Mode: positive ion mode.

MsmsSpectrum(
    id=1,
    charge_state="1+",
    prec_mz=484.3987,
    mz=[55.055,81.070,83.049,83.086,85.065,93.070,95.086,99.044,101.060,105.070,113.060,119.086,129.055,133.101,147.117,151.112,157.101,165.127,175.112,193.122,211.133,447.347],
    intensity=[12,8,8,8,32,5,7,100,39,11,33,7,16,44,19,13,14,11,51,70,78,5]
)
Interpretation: Likely formula C28H50O5 ([M+NH4]+, ion C28H54NO5+). Confidence 0.96. Observed at 6.0 min.
Peaks: 55.055 = C4H7+ | 81.070 = C6H9+ | 83.049 = C5H7O+ | 83.086 = C6H11+ | 85.065 = C5H9O+ | 93.070 = C7H9+ | 95.086 = C7H11+ | 99.044 = C5H7O2+ | 101.060 = C5H9O2+ | 105.070 = C8H9+ | 113.060 = C6H9O2+ | 119.086 = C9H11+ | 129.055 = C6H9O3+ | 147.117 = C11H15+ | 151.112 = C10H15O+ | 157.101 = C12H13+ | 165.127 = C11H17O+ | 175.112 = C12H15O+ | 193.122 = C12H17O2+ | 211.133 = C12H19O3+

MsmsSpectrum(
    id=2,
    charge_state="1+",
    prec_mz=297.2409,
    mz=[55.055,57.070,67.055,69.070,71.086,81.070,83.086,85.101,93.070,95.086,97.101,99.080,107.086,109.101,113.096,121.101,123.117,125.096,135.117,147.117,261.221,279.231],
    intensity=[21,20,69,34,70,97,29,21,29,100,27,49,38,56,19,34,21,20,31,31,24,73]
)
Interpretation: Composition C18H33O3+; not identified further. Confidence 1.00. Observed at 6.0 min.
Peaks: 55.055 = C4H7+ | 57.070 = C4H9+ | 67.055 = C5H7+ | 69.070 = C5H9+ | 71.086 = C5H11+ | 81.070 = C6H9+ | 83.086 = C6H11+ | 85.101 = C6H13+ | 93.070 = C7H9+ | 95.086 = C7H11+ | 97.101 = C7H13+ | 99.080 = C6H11O+ | 107.086 = C8H11+ | 109.101 = C8H13+ | 113.096 = C7H13O+ | 123.117 = C9H15+ | 125.096 = C8H13O+ | 147.117 = C11H15+ | 261.221 = C18H29O+ | 279.231 = C18H31O2+

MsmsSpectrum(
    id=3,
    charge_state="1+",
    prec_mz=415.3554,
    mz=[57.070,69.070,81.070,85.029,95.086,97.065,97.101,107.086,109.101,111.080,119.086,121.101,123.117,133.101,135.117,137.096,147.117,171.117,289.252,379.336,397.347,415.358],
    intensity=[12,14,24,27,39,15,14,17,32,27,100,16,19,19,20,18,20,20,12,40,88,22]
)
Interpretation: Likely formula C28H46O2 ([M+H]+, ion C28H47O2+). Likely class: Steroids and steroid derivatives. Confidence 0.86. Observed at 6.0 min.
Peaks: 57.070 = C4H9+ | 69.070 = C5H9+ | 81.070 = C6H9+ | 85.029 = C4H5O2+ | 95.086 = C7H11+ | 97.065 = C6H9O+ | 97.101 = C7H13+ | 107.086 = C8H11+ | 109.101 = C8H13+ | 111.080 = C7H11O+ | 119.086 = C9H11+ | 123.117 = C9H15+ | 137.096 = C9H13O+ | 147.117 = C11H15+ | 171.117 = C13H15+ | 289.252 = C20H33O+ | 379.336 = C28H43+ | 397.347 = C28H45O+ | 415.358 = C28H47O2+ (precursor)

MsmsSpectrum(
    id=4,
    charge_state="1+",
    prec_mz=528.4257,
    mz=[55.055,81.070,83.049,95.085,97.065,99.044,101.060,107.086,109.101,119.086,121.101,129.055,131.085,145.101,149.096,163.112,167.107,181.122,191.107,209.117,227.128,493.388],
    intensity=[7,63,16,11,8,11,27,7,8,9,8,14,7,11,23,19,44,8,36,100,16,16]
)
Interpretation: Likely formula C30H54O6 ([M+NH4]+, ion C30H58NO6+). Confidence 0.95. Observed at 6.1 min.
Peaks: 55.055 = C4H7+ | 81.070 = C6H9+ | 83.049 = C5H7O+ | 95.085 = C7H11+ | 97.065 = C6H9O+ | 99.044 = C5H7O2+ | 101.060 = C5H9O2+ | 107.086 = C8H11+ | 109.101 = C8H13+ | 119.086 = C9H11+ | 129.055 = C6H9O3+ | 131.085 = C10H11+ | 145.101 = C11H13+ | 149.096 = C10H13O+ | 163.112 = C11H15O+ | 167.107 = C10H15O2+ | 181.122 = C11H17O2+ | 191.107 = C12H15O2+ | 209.117 = C12H17O3+ | 227.128 = C12H19O4+ | 493.388 = C30H53O5+

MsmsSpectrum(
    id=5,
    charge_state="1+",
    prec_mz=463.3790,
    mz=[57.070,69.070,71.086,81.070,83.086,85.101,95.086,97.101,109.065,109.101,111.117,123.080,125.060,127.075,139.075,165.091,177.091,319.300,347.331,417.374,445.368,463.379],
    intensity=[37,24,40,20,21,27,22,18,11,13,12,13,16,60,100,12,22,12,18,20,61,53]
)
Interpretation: Composition C29H51O4+; not identified further. Confidence 0.99. Observed at 6.1 min.
Peaks: 57.070 = C4H9+ | 69.070 = C5H9+ | 71.086 = C5H11+ | 81.070 = C6H9+ | 83.086 = C6H11+ | 85.101 = C6H13+ | 95.086 = C7H11+ | 97.101 = C7H13+ | 109.065 = C7H9O+ | 109.101 = C8H13+ | 111.117 = C8H15+ | 123.080 = C8H11O+ | 125.060 = C7H9O2+ | 127.075 = C7H11O2+ | 139.075 = C8H11O2+ | 165.091 = C10H13O2+ | 177.091 = C11H13O2+ | 319.300 = C22H39O+ | 347.331 = C24H43O+ | 417.374 = C28H49O2+ | 445.368 = C29H49O3+ | 463.379 = C29H51O4+ (precursor)

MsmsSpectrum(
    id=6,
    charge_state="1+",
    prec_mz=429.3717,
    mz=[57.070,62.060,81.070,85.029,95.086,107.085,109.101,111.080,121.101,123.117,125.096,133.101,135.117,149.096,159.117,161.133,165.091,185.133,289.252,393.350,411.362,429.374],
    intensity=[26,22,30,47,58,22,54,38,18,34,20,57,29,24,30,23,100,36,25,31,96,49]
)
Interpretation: Likely formula C29H48O2 ([M+H]+, ion C29H49O2+). Likely class: Steroids and steroid derivatives. Confidence 0.92. Observed at 6.1 min.
Ranked candidates for C29H48O2 [M+H]+: CCC(CCC(C)C1CCC2C3C(=O)C=C4CC(O)CCC4(C)C3CCC12C)C(C)C 6% | CC(C)CCCC(C)C1CCC2C3C(=O)C=C4C(C)(C)C(O)CCC4(C)C3CCC12C 4% | CC(C)CCCC(C)C1CCC2(C)C1(C)CCC13OC21CCC1C(C)C(=O)CCC13C 4% | CC(CO)CCCC(C)C1CCC2C3CC=C4C(C)(CCC(O)C45CC5)C3CCC12C 3% | CC(C)CCCC(CO)C1CCC2C3CC=C4C(C)(CCC(O)C45CC5)C3CCC12C 3% | not listed 80%
Peaks: 57.070 = C4H9+ | 81.070 = C6H9+ | 85.029 = C4H5O2+ | 95.086 = C7H11+ | 107.085 = C8H11+ | 109.101 = C8H13+ | 111.080 = C7H11O+ | 123.117 = C9H15+ | 125.096 = C8H13O+ | 149.096 = C10H13O+ | 159.117 = C12H15+ | 161.133 = C12H17+ | 165.091 = C10H13O2+ | 185.133 = C14H17+ | 289.252 = C20H33O+ | 393.350 = C29H45+ | 411.362 = C29H47O+ | 429.374 = C29H49O2+ (precursor)

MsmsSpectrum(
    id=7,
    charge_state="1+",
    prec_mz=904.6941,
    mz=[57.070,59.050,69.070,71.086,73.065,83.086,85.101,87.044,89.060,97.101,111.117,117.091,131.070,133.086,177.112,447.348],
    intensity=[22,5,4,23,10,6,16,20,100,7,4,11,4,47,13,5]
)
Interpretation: Likely formula C46H94O15 ([M+NH4]+, ion C46H98NO15+). Likely class: Organooxygen compounds. Confidence 0.93. Observed at 6.2 min.
Ranked candidates for C46H94O15 [M+NH4]+: CCCCCCCCCCCCCCCCCCOCCOCCOCCOCCOCCOCCOCCOCCOCCOCCOCCOCCOCCOCCO 49% | not listed 51%
Peaks: 57.070 = C4H9+ | 59.050 = C3H7O+ | 71.086 = C5H11+ | 73.065 = C4H9O+ | 83.086 = C6H11+ | 85.101 = C6H13+ | 87.044 = C4H7O2+ | 89.060 = C4H9O2+ | 97.101 = C7H13+ | 111.117 = C8H15+ | 117.091 = C6H13O2+ | 177.112 = C8H17O4+ | 447.348 = C28H47O4+

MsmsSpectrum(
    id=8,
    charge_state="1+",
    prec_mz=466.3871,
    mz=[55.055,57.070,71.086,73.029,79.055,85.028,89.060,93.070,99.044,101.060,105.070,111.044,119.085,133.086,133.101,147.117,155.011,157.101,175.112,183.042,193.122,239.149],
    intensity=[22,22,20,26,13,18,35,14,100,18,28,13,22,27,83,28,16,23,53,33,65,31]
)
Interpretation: Likely formula C28H48O4 ([M+NH4]+, ion C28H52NO4+). Confidence 0.93. Observed at 6.2 min.
Peaks: 55.055 = C4H7+ | 57.070 = C4H9+ | 71.086 = C5H11+ | 73.029 = C3H5O2+ | 79.055 = C6H7+ | 85.028 = C4H5O2+ | 93.070 = C7H9+ | 99.044 = C5H7O2+ | 101.060 = C5H9O2+ | 105.070 = C8H9+ | 111.044 = C6H7O2+ | 119.085 = C9H11+ | 147.117 = C11H15+ | 157.101 = C12H13+ | 175.112 = C12H15O+ | 193.122 = C12H17O2+

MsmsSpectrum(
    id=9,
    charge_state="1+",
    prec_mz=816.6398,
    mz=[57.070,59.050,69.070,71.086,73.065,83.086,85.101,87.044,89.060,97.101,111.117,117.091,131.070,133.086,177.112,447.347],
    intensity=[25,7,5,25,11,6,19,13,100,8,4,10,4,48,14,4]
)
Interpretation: Likely formula C42H86O13 ([M+NH4]+, ion C42H90NO13+). Likely class: Organooxygen compounds. Confidence 0.97. Observed at 6.2 min.
Ranked candidates for C42H86O13 [M+NH4]+: CCCCCCCCCCCCCCCCCCOCCOCCOCCOCCOCCOCCOCCOCCOCCOCCOCCOCCO 49% | not listed 51%
Peaks: 57.070 = C4H9+ | 59.050 = C3H7O+ | 69.070 = C5H9+ | 71.086 = C5H11+ | 73.065 = C4H9O+ | 83.086 = C6H11+ | 85.101 = C6H13+ | 87.044 = C4H7O2+ | 89.060 = C4H9O2+ | 97.101 = C7H13+ | 111.117 = C8H15+ | 117.091 = C6H13O2+ | 177.112 = C8H17O4+ | 447.347 = C28H47O4+

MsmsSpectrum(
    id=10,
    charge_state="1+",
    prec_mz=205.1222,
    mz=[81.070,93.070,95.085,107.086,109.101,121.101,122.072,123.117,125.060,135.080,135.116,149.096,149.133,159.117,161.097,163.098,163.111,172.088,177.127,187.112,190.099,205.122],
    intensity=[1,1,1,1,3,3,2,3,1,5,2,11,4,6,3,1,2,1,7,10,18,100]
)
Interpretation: Composition C13H17O2+; not identified further. Confidence 1.00. Observed at 6.2 min.
Peaks: 81.070 = C6H9+ | 93.070 = C7H9+ | 95.085 = C7H11+ | 107.086 = C8H11+ | 109.101 = C8H13+ | 123.117 = C9H15+ | 125.060 = C7H9O2+ | 135.080 = C9H11O+ | 149.096 = C10H13O+ | 149.133 = C11H17+ | 159.117 = C12H15+ | 161.097 = C11H13O+ | 163.111 = C11H15O+ | 177.127 = C12H17O+ | 187.112 = C13H15O+ | 190.099 = C12H14O2+• | 205.122 = C13H17O2+ (precursor)

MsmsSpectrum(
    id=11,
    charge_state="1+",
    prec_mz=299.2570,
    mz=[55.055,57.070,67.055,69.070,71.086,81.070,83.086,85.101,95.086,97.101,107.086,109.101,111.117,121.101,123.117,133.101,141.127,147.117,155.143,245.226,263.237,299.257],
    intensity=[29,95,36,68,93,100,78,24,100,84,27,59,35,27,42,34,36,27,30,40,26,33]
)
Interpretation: Composition C18H35O3+; not identified further. Likely class: Fatty Acyls. Confidence 1.00. Observed at 6.2 min.
Peaks: 55.055 = C4H7+ | 57.070 = C4H9+ | 67.055 = C5H7+ | 69.070 = C5H9+ | 71.086 = C5H11+ | 81.070 = C6H9+ | 83.086 = C6H11+ | 85.101 = C6H13+ | 95.086 = C7H11+ | 97.101 = C7H13+ | 107.086 = C8H11+ | 109.101 = C8H13+ | 111.117 = C8H15+ | 123.117 = C9H15+ | 141.127 = C9H17O+ | 147.117 = C11H15+ | 155.143 = C10H19O+ | 245.226 = C18H29+ | 263.237 = C18H31O+ | 299.257 = C18H35O3+ (precursor)

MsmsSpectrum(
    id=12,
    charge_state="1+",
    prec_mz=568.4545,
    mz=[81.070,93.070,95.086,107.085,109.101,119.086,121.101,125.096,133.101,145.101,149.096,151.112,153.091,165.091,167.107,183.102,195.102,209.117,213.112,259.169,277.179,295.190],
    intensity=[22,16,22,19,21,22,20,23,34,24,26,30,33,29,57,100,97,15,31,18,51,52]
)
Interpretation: Likely formula C33H58O6 ([M+NH4]+, ion C33H62NO6+). Confidence 0.96. Observed at 6.2 min.
Peaks: 81.070 = C6H9+ | 93.070 = C7H9+ | 95.086 = C7H11+ | 107.085 = C8H11+ | 109.101 = C8H13+ | 119.086 = C9H11+ | 125.096 = C8H13O+ | 145.101 = C11H13+ | 149.096 = C10H13O+ | 151.112 = C10H15O+ | 153.091 = C9H13O2+ | 165.091 = C10H13O2+ | 167.107 = C10H15O2+ | 183.102 = C10H15O3+ | 195.102 = C11H15O3+ | 209.117 = C12H17O3+ | 213.112 = C11H17O4+ | 259.169 = C17H23O2+ | 277.179 = C17H25O3+ | 295.190 = C17H27O4+

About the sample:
Organism or sample type: Homo sapiens
Mass spectrometer: Q Exactive
Preparation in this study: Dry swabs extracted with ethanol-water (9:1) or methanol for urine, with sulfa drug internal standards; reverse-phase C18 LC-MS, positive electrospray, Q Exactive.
Material: feces
Clinical group: healthy
Extract: ethanol-water (9:1)
Method: C18 positive ESI, Q Exactive
Title: Amerindians UrbanizationGradient
MassIVE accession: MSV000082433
